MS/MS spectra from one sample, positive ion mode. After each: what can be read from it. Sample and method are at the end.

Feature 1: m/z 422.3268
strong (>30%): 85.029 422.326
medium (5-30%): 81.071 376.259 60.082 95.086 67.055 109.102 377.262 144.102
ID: CAR 18:3, C25H43NO4, [M+H]+; acylcarnitine by its class-specific fragments. RT = 2.7 min.
Fragment ions: 60.082 C3H10N+ | 67.055 C5H7+ | 81.071 C6H9+ | 85.029 C4H5O2+ | 95.086 C7H11+ | 109.102 C8H13+ | 144.102 C7H14NO2+ | 422.326 C25H44NO4+ precursor

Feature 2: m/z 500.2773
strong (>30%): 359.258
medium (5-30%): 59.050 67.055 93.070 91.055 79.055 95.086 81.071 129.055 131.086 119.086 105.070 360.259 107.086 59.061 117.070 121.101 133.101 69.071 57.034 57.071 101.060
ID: lysophosphatidylethanolamine; LPE 20:5; C25H42NO7P; [M+H]+. RT = 2.7 min.
Fragment ions: 57.034 C3H5O+ | 57.071 C4H9+ | 59.050 C3H7O+ | 67.055 C5H7+ | 69.071 C5H9+ | 79.055 C6H7+ | 81.071 C6H9+ | 91.055 C7H7+ | 93.070 C7H9+ | 95.086 C7H11+ | 101.060 C5H9O2+ | 105.070 C8H9+ | 107.086 C8H11+ | 117.070 C9H9+ | 119.086 C9H11+ | 121.101 C9H13+ | 129.055 C6H9O3+ | 131.086 C10H11+ | 133.101 C10H13+

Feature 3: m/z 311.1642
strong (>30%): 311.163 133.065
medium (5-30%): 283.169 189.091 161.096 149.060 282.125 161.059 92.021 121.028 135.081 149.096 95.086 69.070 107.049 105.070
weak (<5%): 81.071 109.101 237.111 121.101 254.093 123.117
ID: The ion is C20H23O3+. (p = 0.98). RT = 2.8 min.
Fragment ions: 69.070 C5H9+ | 81.071 C6H9+ | 95.086 C7H11+ | 105.070 C8H9+ | 107.049 C7H7O+ | 109.101 C8H13+ | 121.028 C7H5O2+ | 121.101 C9H13+ | 123.117 C9H15+ | 133.065 C9H9O+ | 135.081 C9H11O+ | 149.060 C9H9O2+ | 149.096 C10H13O+ | 161.096 C11H13O+ | 283.169 C19H23O2+ (loss of CO) | 311.163 C20H23O3+ precursor

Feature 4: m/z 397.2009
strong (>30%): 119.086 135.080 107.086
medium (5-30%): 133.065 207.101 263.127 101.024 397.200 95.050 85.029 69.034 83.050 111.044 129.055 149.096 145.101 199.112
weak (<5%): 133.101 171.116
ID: Ion formula probably C24H29O5+. (p = 0.74). RT = 2.8 min.
Fragment ions: 69.034 C4H5O+ | 83.050 C5H7O+ | 85.029 C4H5O2+ | 95.050 C6H7O+ | 101.024 C4H5O3+ | 107.086 C8H11+ | 111.044 C6H7O2+ | 119.086 C9H11+ | 129.055 C6H9O3+ | 133.065 C9H9O+ | 133.101 C10H13+ | 135.080 C9H11O+ | 145.101 C11H13+ | 149.096 C10H13O+ | 199.112 C14H15O+ | 207.101 C12H15O3+ | 397.200 C24H29O5+ precursor

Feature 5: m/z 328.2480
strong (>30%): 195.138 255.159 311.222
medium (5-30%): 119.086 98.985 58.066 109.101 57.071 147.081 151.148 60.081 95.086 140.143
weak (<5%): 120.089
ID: Ion C18H34NO4+, likely [M+NH4]+ of C18H30O4; structure open. (p = 0.94). RT = 2.9 min.
Fragment ions: 57.071 C4H9+ | 95.086 C7H11+ | 109.101 C8H13+ | 119.086 C9H11+ | 147.081 C10H11O+ | 151.148 C11H19+ | 195.138 C12H19O2+ | 255.159 C14H23O4+ (loss of C4H11N) | 311.222 C18H31O4+ (loss of NH3)

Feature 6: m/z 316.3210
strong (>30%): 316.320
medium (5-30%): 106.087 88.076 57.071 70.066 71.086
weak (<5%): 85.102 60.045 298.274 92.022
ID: The ion is C19H42NO2+. (p = 1.00). RT = 2.9 min.
Fragment ions: 57.071 C4H9+ | 71.086 C5H11+ | 85.102 C6H13+ | 316.320 C19H42NO2+ precursor

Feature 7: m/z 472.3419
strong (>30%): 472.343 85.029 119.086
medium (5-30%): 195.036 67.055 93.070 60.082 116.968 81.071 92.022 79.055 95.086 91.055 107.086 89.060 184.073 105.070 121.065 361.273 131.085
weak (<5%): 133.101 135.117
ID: The ion is C29H46NO4+. Likely class: Fatty Acyls. (p = 0.91). RT = 3.0 min.
Fragment ions: 60.082 C3H10N+ | 67.055 C5H7+ | 79.055 C6H7+ | 81.071 C6H9+ | 85.029 C4H5O2+ | 91.055 C7H7+ | 93.070 C7H9+ | 95.086 C7H11+ | 105.070 C8H9+ | 107.086 C8H11+ | 119.086 C9H11+ | 121.065 C8H9O+ | 131.085 C10H11+ | 133.101 C10H13+ | 135.117 C10H15+ | 184.073 C9H12O4+• | 472.343 C29H46NO4+ precursor

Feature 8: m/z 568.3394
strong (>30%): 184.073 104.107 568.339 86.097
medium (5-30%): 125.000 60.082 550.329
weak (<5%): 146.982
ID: The ion is C30H51NO7P+. Likely class: Glycerophospholipids. (p = 1.00). RT = 3.0 min.
Fragment ions: 60.082 C3H10N+ | 86.097 C5H12N+ | 104.107 C5H14NO+ | 125.000 C2H6O4P+ | 184.073 C5H15NO4P+ | 568.339 C30H51NO7P+ precursor

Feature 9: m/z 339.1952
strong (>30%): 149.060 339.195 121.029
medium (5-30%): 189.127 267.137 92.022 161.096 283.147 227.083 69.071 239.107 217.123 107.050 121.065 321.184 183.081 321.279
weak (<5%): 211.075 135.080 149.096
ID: The ion is C22H27O3+. (p = 0.98). RT = 3.2 min.
Fragment ions: 69.071 C5H9+ | 107.050 C7H7O+ | 121.029 C7H5O2+ | 121.065 C8H9O+ | 135.080 C9H11O+ | 149.060 C9H9O2+ | 149.096 C10H13O+ | 161.096 C11H13O+ | 183.081 C13H11O+ | 189.127 C13H17O+ | 217.123 C14H17O2+ | 239.107 C16H15O2+ | 339.195 C22H27O3+ precursor

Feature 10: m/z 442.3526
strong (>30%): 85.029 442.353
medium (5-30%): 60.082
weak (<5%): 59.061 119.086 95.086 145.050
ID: Level 3: CAR 18:1;O | C25H47NO5 | [M+H]+. RT = 3.2 min.
Fragment ions: 60.082 C3H10N+ | 85.029 C4H5O2+ | 95.086 C7H11+ | 119.086 C9H11+ | 145.050 C6H9O4+ | 442.353 C25H48NO5+ precursor

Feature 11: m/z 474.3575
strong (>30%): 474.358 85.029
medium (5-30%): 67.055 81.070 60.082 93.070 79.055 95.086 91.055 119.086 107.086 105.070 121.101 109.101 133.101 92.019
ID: The ion is C29H48NO4+. Likely class: Fatty Acyls. (p = 1.00). RT = 3.3 min.
Fragment ions: 60.082 C3H10N+ | 67.055 C5H7+ | 79.055 C6H7+ | 81.070 C6H9+ | 85.029 C4H5O2+ | 91.055 C7H7+ | 93.070 C7H9+ | 95.086 C7H11+ | 105.070 C8H9+ | 107.086 C8H11+ | 109.101 C8H13+ | 119.086 C9H11+ | 121.101 C9H13+ | 133.101 C10H13+ | 474.358 C29H48NO4+ precursor

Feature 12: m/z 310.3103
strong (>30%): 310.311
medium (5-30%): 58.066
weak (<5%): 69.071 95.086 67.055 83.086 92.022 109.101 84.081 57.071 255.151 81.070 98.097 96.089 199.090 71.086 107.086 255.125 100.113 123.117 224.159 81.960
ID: The ion is C20H40NO+. (p = 0.96). RT = 3.4 min.
Fragment ions: 57.071 C4H9+ | 58.066 C3H8N+ | 67.055 C5H7+ | 69.071 C5H9+ | 71.086 C5H11+ | 81.070 C6H9+ | 83.086 C6H11+ | 84.081 C5H10N+ | 95.086 C7H11+ | 98.097 C6H12N+ | 100.113 C6H14N+ | 107.086 C8H11+ | 109.101 C8H13+ | 123.117 C9H15+ | 310.311 C20H40NO+ precursor

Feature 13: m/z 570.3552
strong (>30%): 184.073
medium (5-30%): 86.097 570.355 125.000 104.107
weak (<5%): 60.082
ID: The ion is C30H53NO7P+. Likely class: Glycerophospholipids. (p = 1.00). RT = 3.4 min.
Fragment ions: 60.082 C3H10N+ | 86.097 C5H12N+ | 104.107 C5H14NO+ | 125.000 C2H6O4P+ | 184.073 C5H15NO4P+ | 570.355 C30H53NO7P+ precursor

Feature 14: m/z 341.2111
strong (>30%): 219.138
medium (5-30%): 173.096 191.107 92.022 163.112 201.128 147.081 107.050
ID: Ion C22H29O3+, likely [M+H]+ of C22H28O3; structure open. (p = 0.96). RT = 3.4 min.
Fragment ions: 107.050 C7H7O+ | 147.081 C10H11O+ | 163.112 C11H15O+ | 173.096 C12H13O+ | 191.107 C12H15O2+ | 201.128 C14H17O+ | 219.138 C14H19O2+

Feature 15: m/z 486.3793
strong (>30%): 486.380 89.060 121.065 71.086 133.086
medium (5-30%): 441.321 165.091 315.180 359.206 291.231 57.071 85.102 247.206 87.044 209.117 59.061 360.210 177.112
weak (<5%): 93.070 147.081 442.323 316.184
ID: Ion C27H52NO6+, likely [M+NH4]+ of C27H48O6; structure open. (p = 0.94). RT = 3.5 min.
Fragment ions: 57.071 C4H9+ | 71.086 C5H11+ | 85.102 C6H13+ | 87.044 C4H7O2+ | 93.070 C7H9+ | 121.065 C8H9O+ | 147.081 C10H11O+ | 165.091 C10H13O2+ | 209.117 C12H17O3+ | 247.206 C17H27O+ | 315.180 C16H27O6+ | 486.380 C27H52NO6+ precursor

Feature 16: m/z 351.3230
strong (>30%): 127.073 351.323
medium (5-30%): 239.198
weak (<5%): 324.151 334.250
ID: Ion C19H39N6+, likely [M+H]+ of C19H38N6; structure open. Likely class: Triazines. (p = 0.91). RT = 3.5 min.
Structure candidates for C19H38N6 [M+H]+, most likely first: CC(C)(C)CC(C)(C)Nc1nc(N)nc(NC(C)(C)CC(C)(C)C)n1 (in silico): 18% | CCC(C)(C)C(C)(C)N(c1nc(N)nc(N)n1)C(C)(C)C(C)(C)CC: 3% | not listed: 79%

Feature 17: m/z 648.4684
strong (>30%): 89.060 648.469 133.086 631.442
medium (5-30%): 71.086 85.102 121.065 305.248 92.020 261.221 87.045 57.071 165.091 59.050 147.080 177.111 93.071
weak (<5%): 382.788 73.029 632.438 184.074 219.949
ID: Level 3: related to the [M+NH4]+ ion of Nonoxynol-9, CCCCCCCCCc1ccc(OCCOCCOCCOCCOCCOCCOCCOCCOCCO)cc1, with +CH2 (+14.0157 Da). 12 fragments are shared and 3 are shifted. Formula C34H62O10, [M+NH4]+. Reads as one more CH2 (methylated form or homolog). The link is tentative. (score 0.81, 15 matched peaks). RT = 3.6 min.
Fragment ions: 57.071 C4H9+ | 71.086 C5H11+ | 85.102 C6H13+ | 87.045 C4H7O2+ | 93.071 C7H9+ | 121.065 C8H9O+ | 165.091 C10H13O2+ | 305.248 C20H33O2+ | 631.442 C34H63O10+ (loss of NH3) | 648.469 C34H66NO10+ precursor

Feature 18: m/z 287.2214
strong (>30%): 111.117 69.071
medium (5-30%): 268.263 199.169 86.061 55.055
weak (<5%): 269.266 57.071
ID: C16H30O4, seen as [M+H]+. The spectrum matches 2,2,4-Trimethyl-1,3-pentadienol diisobutyrate, CC(C)C(=O)OCC(C)(C)C(OC(=O)C(C)C)C(C)C (MSI level 2). Compound class: Organic acids and derivatives / Carboxylic acids and derivatives. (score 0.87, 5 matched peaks). RT = 3.6 min.
Fragment ions: 55.055 C4H7+ | 69.071 C5H9+ | 111.117 C8H15+

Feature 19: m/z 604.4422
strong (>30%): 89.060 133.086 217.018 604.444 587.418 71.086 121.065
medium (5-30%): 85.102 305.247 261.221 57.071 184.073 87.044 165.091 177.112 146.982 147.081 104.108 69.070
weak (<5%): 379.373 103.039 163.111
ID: Ion C32H62NO9+, likely [M+NH4]+ of C32H58O9; structure open. Likely class: Phenol ethers. (p = 0.96). RT = 3.7 min.
Structure candidates for C32H58O9 [M+NH4]+, most likely first: CCCCCCCCCCc1ccc(OCCOCCOCCOCCOCCOCCOCCOCCO)cc1 (in silico): 19% | not listed: 81%
Fragment ions: 57.071 C4H9+ | 69.070 C5H9+ | 71.086 C5H11+ | 85.102 C6H13+ | 87.044 C4H7O2+ | 103.039 C4H7O3+ | 121.065 C8H9O+ | 147.081 C10H11O+ | 165.091 C10H13O2+ | 184.073 C9H12O4+• | 261.221 C18H29O+ | 587.418 C32H59O9+ (loss of NH3) | 604.444 C32H62NO9+ precursor

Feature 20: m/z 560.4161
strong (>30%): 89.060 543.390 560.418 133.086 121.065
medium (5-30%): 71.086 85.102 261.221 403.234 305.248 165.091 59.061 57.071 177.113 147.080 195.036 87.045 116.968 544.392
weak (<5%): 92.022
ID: Ion C30H58NO8+, likely [M+NH4]+ of C30H54O8; structure open. (p = 0.99). RT = 3.7 min.
Fragment ions: 57.071 C4H9+ | 71.086 C5H11+ | 85.102 C6H13+ | 87.045 C4H7O2+ | 121.065 C8H9O+ | 147.080 C10H11O+ | 165.091 C10H13O2+ | 305.248 C20H33O2+ | 403.234 C20H35O8+ | 543.390 C30H55O8+ (loss of NH3) | 560.418 C30H58NO8+ precursor

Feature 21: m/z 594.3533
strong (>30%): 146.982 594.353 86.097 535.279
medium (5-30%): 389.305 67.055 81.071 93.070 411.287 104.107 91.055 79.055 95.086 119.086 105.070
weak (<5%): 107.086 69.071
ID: Lipid LPC 22:4 (C30H54NO7P, [M+Na]+); chains and positions are not fixed. (p = 0.93). RT = 3.7 min.
Fragment ions: 67.055 C5H7+ | 69.071 C5H9+ | 79.055 C6H7+ | 81.071 C6H9+ | 86.097 C5H12N+ | 91.055 C7H7+ | 93.070 C7H9+ | 95.086 C7H11+ | 104.107 C5H14NO+ | 105.070 C8H9+ | 107.086 C8H11+ | 119.086 C9H11+ | 146.982 C2H5NaO4P+ | 389.305 C23H42NaO3+ | 594.353 C30H54NNaO7P+ precursor

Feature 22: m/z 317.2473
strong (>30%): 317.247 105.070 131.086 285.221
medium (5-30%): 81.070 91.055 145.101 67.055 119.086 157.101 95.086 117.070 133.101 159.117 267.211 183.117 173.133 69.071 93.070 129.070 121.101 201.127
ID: The ion is C21H33O2+. (p = 1.00). RT = 3.9 min.
Fragment ions: 67.055 C5H7+ | 69.071 C5H9+ | 81.070 C6H9+ | 91.055 C7H7+ | 93.070 C7H9+ | 95.086 C7H11+ | 105.070 C8H9+ | 117.070 C9H9+ | 119.086 C9H11+ | 121.101 C9H13+ | 129.070 C10H9+ | 131.086 C10H11+ | 133.101 C10H13+ | 145.101 C11H13+ | 157.101 C12H13+ | 159.117 C12H15+ | 173.133 C13H17+ | 267.211 C20H27+ (loss of CH6O2) | 317.247 C21H33O2+ precursor

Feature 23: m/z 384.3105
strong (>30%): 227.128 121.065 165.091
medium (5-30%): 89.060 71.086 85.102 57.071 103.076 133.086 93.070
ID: Ion C22H42NO4+, likely [M+NH4]+ of C22H38O4; structure open. (p = 0.95). RT = 4.1 min.
Structure candidates for C22H38O4 [M+NH4]+, most likely first: 2-[2-(2-decoxyethoxy)ethoxy]ethoxybenzene, CCCCCCCCCCOCCOCCOCCOc1ccccc1: 12% | not listed: 88%
Fragment ions: 57.071 C4H9+ | 71.086 C5H11+ | 85.102 C6H13+ | 93.070 C7H9+ | 103.076 C5H11O2+ | 121.065 C8H9O+ | 165.091 C10H13O2+ | 227.128 C12H19O4+

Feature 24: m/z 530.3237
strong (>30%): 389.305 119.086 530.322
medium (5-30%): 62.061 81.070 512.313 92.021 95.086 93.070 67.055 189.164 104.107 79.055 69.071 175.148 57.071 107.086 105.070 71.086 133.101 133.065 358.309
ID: Level 3: LPE 22:4 | C27H48NO7P | [M+H]+. RT = 4.1 min.
Fragment ions: 57.071 C4H9+ | 62.061 C2H8NO+ | 67.055 C5H7+ | 69.071 C5H9+ | 71.086 C5H11+ | 79.055 C6H7+ | 81.070 C6H9+ | 93.070 C7H9+ | 95.086 C7H11+ | 105.070 C8H9+ | 107.086 C8H11+ | 119.086 C9H11+ | 133.065 C9H9O+ | 133.101 C10H13+ | 175.148 C13H19+ | 189.164 C14H21+ | 389.305 C25H41O3+ | 530.322 C27H49NO7P+ precursor

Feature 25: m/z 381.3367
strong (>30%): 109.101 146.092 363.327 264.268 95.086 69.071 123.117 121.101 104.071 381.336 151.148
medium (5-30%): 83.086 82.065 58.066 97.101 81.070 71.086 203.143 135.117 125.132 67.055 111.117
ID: The ion is C24H45O3+. (p = 0.94). RT = 4.1 min.
Fragment ions: 67.055 C5H7+ | 69.071 C5H9+ | 71.086 C5H11+ | 81.070 C6H9+ | 83.086 C6H11+ | 95.086 C7H11+ | 97.101 C7H13+ | 109.101 C8H13+ | 111.117 C8H15+ | 121.101 C9H13+ | 123.117 C9H15+ | 125.132 C9H17+ | 135.117 C10H15+ | 151.148 C11H19+ | 363.327 C24H43O2+ (loss of H2O) | 381.336 C24H45O3+ precursor

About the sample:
Organism or sample type: Homo sapiens
Mass spectrometer: Q-Exactive MS
Study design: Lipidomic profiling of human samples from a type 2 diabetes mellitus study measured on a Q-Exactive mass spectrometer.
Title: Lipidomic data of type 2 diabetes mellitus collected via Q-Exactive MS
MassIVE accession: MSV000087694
